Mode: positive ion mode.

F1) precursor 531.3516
55.0545 , 27 = C4H7+
67.0543 , 10 = C5H7+
69.0699 , 50 = C5H9+
79.0540 , 10 = C6H7+
83.0854 , 19 = C6H11+
97.1011 , 43 = C7H13+
107.0854 , 14 = C8H11+
125.0961 , 43 = C8H13O+
153.0912 , 11 = C9H13O2+
189.1119 , 49 = C9H17O4+
257.1744 , 89 = C14H25O4+
343.2476 , 26 = C19H35O5+ loss of C9H16O4
427.2681 , 42 = C23H39O7+ loss of C5H12O2
513.3419 , 100 = C28H49O8+ loss of H2O
Annotation: Tentative composition C28H51O9+. (p = 0.56). Elutes at 7.4 min.
Ranked candidates for C28H50O9 [M+H]+: CC(C)(CO)COC(=O)CCCCCCCC(=O)OCC(C)(C)COC(=O)CCCCCCCC(=O)O (in silico) 0.10 | something else 0.90

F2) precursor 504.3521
55.0544 , 25 = C4H7+
69.0699 , 100 = C5H9+
81.0698 , 19 = C6H9+
83.0854 , 23 = C6H11+
97.1011 , 29 = C7H13+
107.0854 , 18 = C8H11+
125.0960 , 26 = C8H13O+
149.1326 , 17 = C11H17+
189.1119 , 32 = C9H17O4+
257.1742 , 40 = C14H25O4+
271.1895 , 18 = C15H27O4+
285.2056 , 17 = C16H29O4+
299.2212 , 46 = C17H31O4+
469.3155 , 100 = C26H45O7+ loss of H2O + NH3
Annotation: C26H50NO8+; most likely C26H46O8 as [M+NH4]+. No structure assigned. (p = 0.92). Elutes at 7.4 min.
Ranked candidates for C26H46O8 [M+NH4]+: O=C(O)CCCCCCCCCCC(=O)OCCOC(=O)CCCCCCCCCCC(=O)O 0.12 | something else 0.88

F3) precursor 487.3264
55.0544 , 25 = C4H7+
69.0699 , 79 = C5H9+
81.0698 , 17 = C6H9+
83.0854 , 26 = C6H11+
93.0698 , 17 = C7H9+
97.1011 , 32 = C7H13+
107.0854 , 16 = C8H11+
125.0960 , 28 = C8H13O+
149.1324 , 18 = C11H17+
189.1119 , 27 = C9H17O4+
231.1586 , 23 = C12H23O4+
257.1742 , 53 = C14H25O4+
299.2213 , 57 = C17H31O4+ loss of C9H16O4
469.3153 , 100 = C26H45O7+ loss of H2O
Annotation: C26H47O8+; most likely C26H46O8 as [M+H]+. No structure assigned. Class: Fatty Acyls. (p = 0.96). Elutes at 7.4 min.
Ranked candidates for C26H46O8 [M+H]+: CC(C)(COC(=O)CCCCCCCCCCC(=O)O)COC(=O)CCCCCCCC(=O)O (in silico) 0.23 | something else 0.77

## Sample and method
Species: Mus musculus
Acquired on: Q Exactive
Preparation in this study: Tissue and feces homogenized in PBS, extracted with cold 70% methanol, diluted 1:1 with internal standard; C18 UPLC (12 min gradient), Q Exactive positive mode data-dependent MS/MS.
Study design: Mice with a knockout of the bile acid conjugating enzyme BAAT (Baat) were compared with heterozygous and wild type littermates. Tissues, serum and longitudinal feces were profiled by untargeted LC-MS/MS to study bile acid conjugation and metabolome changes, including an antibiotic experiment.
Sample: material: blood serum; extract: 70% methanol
Dataset: BAAT knockout mouse metabolome
Keywords: Mouse, bile acid, BAAT
